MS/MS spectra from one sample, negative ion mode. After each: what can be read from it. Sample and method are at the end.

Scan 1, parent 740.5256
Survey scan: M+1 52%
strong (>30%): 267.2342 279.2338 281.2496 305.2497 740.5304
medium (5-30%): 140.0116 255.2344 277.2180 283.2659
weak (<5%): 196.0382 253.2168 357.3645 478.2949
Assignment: Lipid: PE 18:1_18:2 (C41H76NO8P, [M-H]-). Elutes at 10.5 min. Collision energy 25.
Peaks: 140.0116: C2H7NO4P-; 255.2344: C16H31O2-; 267.2342: C17H31O2-; 277.2180: C18H29O2-; 279.2338: C18H31O2-; 281.2496: C18H33O2-; 283.2659: C18H35O2-; 305.2497: C20H33O2-; 478.2949: C23H45NO7P-; 740.5304: C41H75NO8P- precursor

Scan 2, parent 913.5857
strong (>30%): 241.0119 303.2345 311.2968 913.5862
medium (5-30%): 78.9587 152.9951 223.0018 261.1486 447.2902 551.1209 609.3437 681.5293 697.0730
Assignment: phosphatidylinositol; PI 20:0_20:4; C49H87O13P; [M-H]-. Chain lengths come from the fragments; sn-positions and double-bond positions are open. Elutes at 10.5 min. Collision energy 25.
Peaks: 78.9587: O3P-; 223.0018: C6H8O7P-; 241.0119: C6H10O8P-; 303.2345: C20H31O2-; 311.2968: C20H39O2-; 447.2902: C23H44O6P-; 609.3437: C29H54O11P-; 681.5293: C47H69O3-; 913.5862: C49H86O13P- precursor

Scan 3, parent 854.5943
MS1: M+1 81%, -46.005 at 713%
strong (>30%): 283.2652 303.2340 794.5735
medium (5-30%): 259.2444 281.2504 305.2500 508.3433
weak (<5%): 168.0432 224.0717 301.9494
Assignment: [M+HCOO]- of PC 18:0_20:4, C46H84NO8P (rule-based lipid annotation). Elutes at 10.5 min. Collision energy 25.
Peaks: 168.0432: C4H11NO4P-; 259.2444: C19H31-; 281.2504: C18H33O2-; 283.2652: C18H35O2-; 303.2340: C20H31O2-; 305.2500: C20H33O2-; 508.3433: C25H51NO7P-; 794.5735: C45H81NO8P-

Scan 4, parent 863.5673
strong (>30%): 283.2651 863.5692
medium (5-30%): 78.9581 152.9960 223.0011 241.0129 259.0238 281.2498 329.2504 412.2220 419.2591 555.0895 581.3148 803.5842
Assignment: Head-group and chain ions give phosphatidylinositol: PI 18:0_18:1, C45H85O13P, [M-H]-. Elutes at 10.6 min. Collision energy 25.
Peaks: 152.9960: C3H6O5P-; 223.0011: C6H8O7P-; 241.0129: C6H10O8P-; 259.0238: C6H12O9P-; 281.2498: C18H33O2-; 283.2651: C18H35O2-; 329.2504: C22H33O2-; 412.2220: C32H28-•; 419.2591: C21H40O6P-; 863.5692: C45H84O13P- precursor

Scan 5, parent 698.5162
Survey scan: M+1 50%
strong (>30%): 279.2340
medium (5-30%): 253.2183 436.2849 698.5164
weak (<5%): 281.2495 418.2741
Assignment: [M-H]- of PE O-34:3, C39H74NO7P; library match, given at the level the spectrum supports. Compound class: ether phosphatidylethanolamine. Elutes at 10.6 min. Collision energy 25.
Peaks: 253.2183: C16H29O2-; 279.2340: C18H31O2-; 436.2849: C21H43NO6P-; 698.5164: C39H73NO7P- precursor

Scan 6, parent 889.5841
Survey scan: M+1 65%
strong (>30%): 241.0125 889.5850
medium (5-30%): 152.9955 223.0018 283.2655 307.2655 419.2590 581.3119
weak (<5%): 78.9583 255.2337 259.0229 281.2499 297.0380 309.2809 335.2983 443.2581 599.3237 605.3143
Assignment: Lipid: PI 18:0_20:2 (C47H87O13P, [M-H]-). Elutes at 10.6 min. Collision energy 25.
Peaks: 152.9955: C3H6O5P-; 223.0018: C6H8O7P-; 241.0125: C6H10O8P-; 255.2337: C16H31O2-; 259.0229: C6H12O9P-; 281.2499: C18H33O2-; 283.2655: C18H35O2-; 307.2655: C20H35O2-; 309.2809: C20H37O2-; 419.2590: C21H40O6P-; 443.2581: C23H40O6P-; 581.3119: C27H50O11P-; 599.3237: C27H52O12P-; 889.5850: C47H86O13P- precursor

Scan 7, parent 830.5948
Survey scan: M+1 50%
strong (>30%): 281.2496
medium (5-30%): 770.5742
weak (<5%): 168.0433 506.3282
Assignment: Head-group and chain ions give phosphatidylcholine: PC 18:1_18:1, C44H84NO8P, [M+HCOO]-. Elutes at 10.6 min. Collision energy 25.
Peaks: 281.2496: C18H33O2-; 770.5742: C43H81NO8P-

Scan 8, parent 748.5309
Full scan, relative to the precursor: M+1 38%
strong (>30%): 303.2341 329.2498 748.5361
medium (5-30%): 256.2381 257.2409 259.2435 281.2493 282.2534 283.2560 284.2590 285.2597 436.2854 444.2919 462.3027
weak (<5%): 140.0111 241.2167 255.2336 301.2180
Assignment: Ion C43H75NO7P-, likely [M-H]- of C43H76NO7P; structure open. Likely class: Glycerophospholipids. Elutes at 10.6 min. Collision energy 25.
Peaks: 255.2336: C16H31O2-; 259.2435: C19H31-; 281.2493: C18H33O2-; 285.2597: C21H33-; 301.2180: C20H29O2-; 303.2341: C20H31O2-; 329.2498: C22H33O2-; 436.2854: C21H43NO6P-; 748.5361: C43H75NO7P- precursor

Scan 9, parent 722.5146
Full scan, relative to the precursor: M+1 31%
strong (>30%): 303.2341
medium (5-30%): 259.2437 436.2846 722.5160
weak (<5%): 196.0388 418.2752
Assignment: Ion C41H73NO7P-, likely [M-H]- of C41H74NO7P; structure open. Likely class: Glycerophospholipids. Elutes at 10.6 min. Collision energy 25.
Peaks: 259.2437: C19H31-; 303.2341: C20H31O2-; 418.2752: C21H41NO5P-; 436.2846: C21H43NO6P-; 722.5160: C41H73NO7P- precursor

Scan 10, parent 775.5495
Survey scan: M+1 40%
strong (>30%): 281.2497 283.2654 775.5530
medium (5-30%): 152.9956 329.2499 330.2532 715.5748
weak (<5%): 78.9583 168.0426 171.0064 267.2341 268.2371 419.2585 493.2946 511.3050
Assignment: Fragments are those of a phosphatidylglycerol (or its isomer BMP). Mass fits PG 18:0_18:1, C42H81O10P, as [M-H]-. Elutes at 10.6 min. Collision energy 25.
Peaks: 152.9956: C3H6O5P-; 267.2341: C17H31O2-; 281.2497: C18H33O2-; 283.2654: C18H35O2-; 329.2499: C22H33O2-; 775.5530: C42H80O10P- precursor

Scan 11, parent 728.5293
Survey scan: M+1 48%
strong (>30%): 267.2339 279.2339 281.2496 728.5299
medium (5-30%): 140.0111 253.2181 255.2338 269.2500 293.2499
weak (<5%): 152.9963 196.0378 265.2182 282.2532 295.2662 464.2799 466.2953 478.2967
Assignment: [M-H]- of PE 17:1_18:1, C40H76NO8P (rule-based lipid annotation). Elutes at 10.6 min. Collision energy 25.
Peaks: 253.2181: C16H29O2-; 255.2338: C16H31O2-; 267.2339: C17H31O2-; 269.2500: C17H33O2-; 279.2339: C18H31O2-; 281.2496: C18H33O2-; 293.2499: C19H33O2-; 728.5299: C40H75NO8P- precursor

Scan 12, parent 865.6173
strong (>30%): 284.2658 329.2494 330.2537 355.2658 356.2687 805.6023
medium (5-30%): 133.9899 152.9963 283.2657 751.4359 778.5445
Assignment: No annotation. Elutes at 10.6 min. Collision energy 25.

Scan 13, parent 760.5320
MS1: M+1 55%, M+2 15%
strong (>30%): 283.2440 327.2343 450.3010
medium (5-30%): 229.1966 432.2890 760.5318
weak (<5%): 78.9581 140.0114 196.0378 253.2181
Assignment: Ion C44H75NO7P-, likely [M-H]- of C44H76NO7P; structure open. Likely class: Glycerophospholipids. Elutes at 10.6 min. Collision energy 25.
Peaks: 229.1966: C17H25-; 283.2440: C21H31-; 327.2343: C22H31O2-; 432.2890: C22H43NO5P-; 450.3010: C22H45NO6P-; 760.5318: C44H75NO7P- precursor

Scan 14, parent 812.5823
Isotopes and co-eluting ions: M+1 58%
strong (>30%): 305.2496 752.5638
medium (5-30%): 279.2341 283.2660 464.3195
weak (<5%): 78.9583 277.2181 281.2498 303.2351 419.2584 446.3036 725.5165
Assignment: Ion C45H83NO9P-, likely [M+HCOO]- of C44H82NO7P; structure open. Likely class: Glycerophospholipids. Elutes at 10.6 min. Collision energy 25.
Peaks: 279.2341: C18H31O2-; 281.2498: C18H33O2-; 283.2660: C18H35O2-; 305.2496: C20H33O2-; 752.5638: C43H79NO7P-

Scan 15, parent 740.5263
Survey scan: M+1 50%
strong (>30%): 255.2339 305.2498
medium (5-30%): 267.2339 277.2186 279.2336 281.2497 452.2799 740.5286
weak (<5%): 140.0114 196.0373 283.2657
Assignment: phosphatidylethanolamine; PE 16:0_20:3; C41H76NO8P; [M-H]-. Elutes at 10.6 min. Collision energy 25.
Peaks: 255.2339: C16H31O2-; 267.2339: C17H31O2-; 277.2186: C18H29O2-; 279.2336: C18H31O2-; 281.2497: C18H33O2-; 305.2498: C20H33O2-; 452.2799: C21H43NO7P-; 740.5286: C41H75NO8P- precursor

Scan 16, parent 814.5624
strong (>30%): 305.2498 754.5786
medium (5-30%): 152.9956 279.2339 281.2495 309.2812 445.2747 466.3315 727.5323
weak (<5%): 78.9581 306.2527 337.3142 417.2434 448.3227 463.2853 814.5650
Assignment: Lipid PS 38:2 (C44H82NO10P, [M-H]-); chains and positions are not fixed. Elutes at 10.6 min. Collision energy 25.
Peaks: 152.9956: C3H6O5P-; 279.2339: C18H31O2-; 281.2495: C18H33O2-; 305.2498: C20H33O2-; 309.2812: C20H37O2-; 445.2747: C23H42O6P-; 463.2853: C23H44O7P-; 466.3315: C23H49NO6P-; 727.5323: C41H76O8P-; 814.5650: C44H81NO10P- precursor

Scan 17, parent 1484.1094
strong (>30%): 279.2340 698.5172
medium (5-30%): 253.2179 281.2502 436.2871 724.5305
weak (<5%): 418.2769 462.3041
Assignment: Unknown. Elutes at 10.6 min. Collision energy 25.

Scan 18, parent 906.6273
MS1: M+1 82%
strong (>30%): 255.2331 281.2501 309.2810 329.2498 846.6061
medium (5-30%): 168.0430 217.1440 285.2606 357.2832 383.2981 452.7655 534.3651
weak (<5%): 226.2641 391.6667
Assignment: PC 42:6, C50H88NO8P, [M+HCOO]-; phosphatidylcholine by its class-specific fragments. Elutes at 10.7 min. Collision energy 25.
Peaks: 168.0430: C4H11NO4P-; 255.2331: C16H31O2-; 281.2501: C18H33O2-; 285.2606: C21H33-; 309.2810: C20H37O2-; 329.2498: C22H33O2-; 846.6061: C49H85NO8P-

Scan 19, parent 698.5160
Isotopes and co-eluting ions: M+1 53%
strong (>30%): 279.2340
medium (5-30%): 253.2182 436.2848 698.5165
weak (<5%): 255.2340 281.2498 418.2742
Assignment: Ion C39H73NO7P-, likely [M-H]- of C39H74NO7P; structure open. Likely class: Glycerophospholipids. Elutes at 10.7 min. Collision energy 25.
Peaks: 253.2182: C16H29O2-; 279.2340: C18H31O2-; 281.2498: C18H33O2-; 436.2848: C21H43NO6P-; 698.5165: C39H73NO7P- precursor

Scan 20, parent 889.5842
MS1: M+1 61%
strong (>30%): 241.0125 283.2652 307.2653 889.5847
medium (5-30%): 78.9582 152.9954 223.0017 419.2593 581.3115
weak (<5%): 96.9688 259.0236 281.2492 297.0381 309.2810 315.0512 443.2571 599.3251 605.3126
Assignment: Level 3: PI 18:0_20:2 | C47H87O13P | [M-H]-. Elutes at 10.7 min. Collision energy 25.
Peaks: 152.9954: C3H6O5P-; 223.0017: C6H8O7P-; 241.0125: C6H10O8P-; 259.0236: C6H12O9P-; 281.2492: C18H33O2-; 283.2652: C18H35O2-; 297.0381: C9H14O9P-; 307.2653: C20H35O2-; 309.2810: C20H37O2-; 315.0512: C16H11O7-; 443.2571: C23H40O6P-; 581.3115: C27H50O11P-; 605.3126: C29H50O11P-; 889.5847: C47H86O13P- precursor

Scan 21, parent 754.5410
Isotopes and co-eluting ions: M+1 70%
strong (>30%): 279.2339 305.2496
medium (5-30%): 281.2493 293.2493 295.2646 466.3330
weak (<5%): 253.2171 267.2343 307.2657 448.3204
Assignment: phosphatidylethanolamine; PE 37:3; C42H78NO8P; [M-H]-. Elutes at 10.7 min. Collision energy 25.
Peaks: 279.2339: C18H31O2-; 281.2493: C18H33O2-; 293.2493: C19H33O2-; 295.2646: C19H35O2-; 305.2496: C20H33O2-; 466.3330: C23H49NO6P-

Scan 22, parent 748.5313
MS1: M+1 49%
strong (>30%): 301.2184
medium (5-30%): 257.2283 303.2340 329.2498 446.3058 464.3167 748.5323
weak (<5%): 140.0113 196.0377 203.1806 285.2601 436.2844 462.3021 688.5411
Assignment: Ion C43H75NO7P-, likely [M-H]- of C43H76NO7P; structure open. Likely class: Glycerophospholipids. Elutes at 10.7 min. Collision energy 25.
Peaks: 257.2283: C19H29-; 301.2184: C20H29O2-; 303.2340: C20H31O2-; 329.2498: C22H33O2-; 446.3058: C23H45NO5P-; 464.3167: C23H47NO6P-; 748.5323: C43H75NO7P- precursor

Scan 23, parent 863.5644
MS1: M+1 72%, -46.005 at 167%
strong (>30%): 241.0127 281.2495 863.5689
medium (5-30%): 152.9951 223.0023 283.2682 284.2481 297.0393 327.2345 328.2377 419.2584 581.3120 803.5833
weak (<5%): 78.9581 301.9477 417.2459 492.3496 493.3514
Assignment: Ion formula C45H84O13P-; adduct and structure open. Likely class: Glycerophospholipids. Elutes at 10.7 min. Collision energy 25.
Peaks: 223.0023: C6H8O7P-; 241.0127: C6H10O8P-; 281.2495: C18H33O2-; 297.0393: C9H14O9P-; 327.2345: C22H31O2-; 417.2459: C28H33O3-; 419.2584: C21H40O6P-; 581.3120: C27H50O11P-; 863.5689: C45H84O13P- precursor

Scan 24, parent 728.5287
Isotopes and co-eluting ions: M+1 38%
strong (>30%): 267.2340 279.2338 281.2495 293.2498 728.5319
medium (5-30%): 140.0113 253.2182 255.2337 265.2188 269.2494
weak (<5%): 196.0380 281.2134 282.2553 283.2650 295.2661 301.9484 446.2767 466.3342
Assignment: Level 3: PE 35:2 | C40H76NO8P | [M-H]-. Elutes at 10.7 min. Collision energy 25.
Peaks: 253.2182: C16H29O2-; 255.2337: C16H31O2-; 265.2188: C17H29O2-; 267.2340: C17H31O2-; 269.2494: C17H33O2-; 279.2338: C18H31O2-; 281.2495: C18H33O2-; 293.2498: C19H33O2-; 728.5319: C40H75NO8P- precursor

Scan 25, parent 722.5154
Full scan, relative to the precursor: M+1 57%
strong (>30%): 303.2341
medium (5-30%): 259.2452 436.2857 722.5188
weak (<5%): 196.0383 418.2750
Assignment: Ion C41H73NO7P-, likely [M-H]- of C41H74NO7P; structure open. Likely class: Glycerophospholipids. Elutes at 10.7 min. Collision energy 25.
Peaks: 303.2341: C20H31O2-; 418.2750: C21H41NO5P-; 436.2857: C21H43NO6P-; 722.5188: C41H73NO7P- precursor

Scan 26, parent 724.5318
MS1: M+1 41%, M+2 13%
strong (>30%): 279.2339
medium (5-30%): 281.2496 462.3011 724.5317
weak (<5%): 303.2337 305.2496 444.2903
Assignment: Ion C41H75NO7P-, likely [M-H]- of C41H76NO7P; structure open. Likely class: Glycerophospholipids. Elutes at 10.7 min. Collision energy 25.
Peaks: 279.2339: C18H31O2-; 281.2496: C18H33O2-; 462.3011: C23H45NO6P-; 724.5317: C41H75NO7P- precursor

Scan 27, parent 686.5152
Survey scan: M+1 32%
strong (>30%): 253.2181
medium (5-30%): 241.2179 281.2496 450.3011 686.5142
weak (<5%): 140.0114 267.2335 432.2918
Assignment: Ion C38H73NO7P-, likely [M-H]- of C38H74NO7P; structure open. Likely class: Glycerophospholipids. Elutes at 10.7 min. Collision energy 25.
Peaks: 241.2179: C15H29O2-; 253.2181: C16H29O2-; 281.2496: C18H33O2-; 450.3011: C22H45NO6P-; 686.5142: C38H73NO7P- precursor

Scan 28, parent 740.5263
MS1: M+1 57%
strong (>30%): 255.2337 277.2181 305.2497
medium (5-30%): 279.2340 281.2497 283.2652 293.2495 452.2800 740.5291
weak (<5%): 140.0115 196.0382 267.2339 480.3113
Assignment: PE 36:3, C41H76NO8P, [M-H]-; phosphatidylethanolamine by its class-specific fragments. Elutes at 10.7 min. Collision energy 25.
Peaks: 140.0115: C2H7NO4P-; 255.2337: C16H31O2-; 277.2181: C18H29O2-; 279.2340: C18H31O2-; 281.2497: C18H33O2-; 283.2652: C18H35O2-; 293.2495: C19H33O2-; 305.2497: C20H33O2-; 452.2800: C21H43NO7P-; 740.5291: C41H75NO8P- precursor

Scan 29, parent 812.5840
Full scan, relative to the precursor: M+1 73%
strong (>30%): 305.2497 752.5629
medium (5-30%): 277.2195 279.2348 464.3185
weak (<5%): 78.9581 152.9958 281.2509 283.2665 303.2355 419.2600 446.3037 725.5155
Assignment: Ion C45H83NO9P-, likely [M+HCOO]- of C44H82NO7P; structure open. Likely class: Glycerophospholipids. Elutes at 10.7 min. Collision energy 25.
Peaks: 279.2348: C18H31O2-; 305.2497: C20H33O2-; 752.5629: C43H79NO7P-

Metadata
Source: Homo sapiens
MS platform: ABI Sciex 6600 TripleTOF
Strain: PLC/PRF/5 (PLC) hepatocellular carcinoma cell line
Material: Cultured cells
Genotype: wild type
Sample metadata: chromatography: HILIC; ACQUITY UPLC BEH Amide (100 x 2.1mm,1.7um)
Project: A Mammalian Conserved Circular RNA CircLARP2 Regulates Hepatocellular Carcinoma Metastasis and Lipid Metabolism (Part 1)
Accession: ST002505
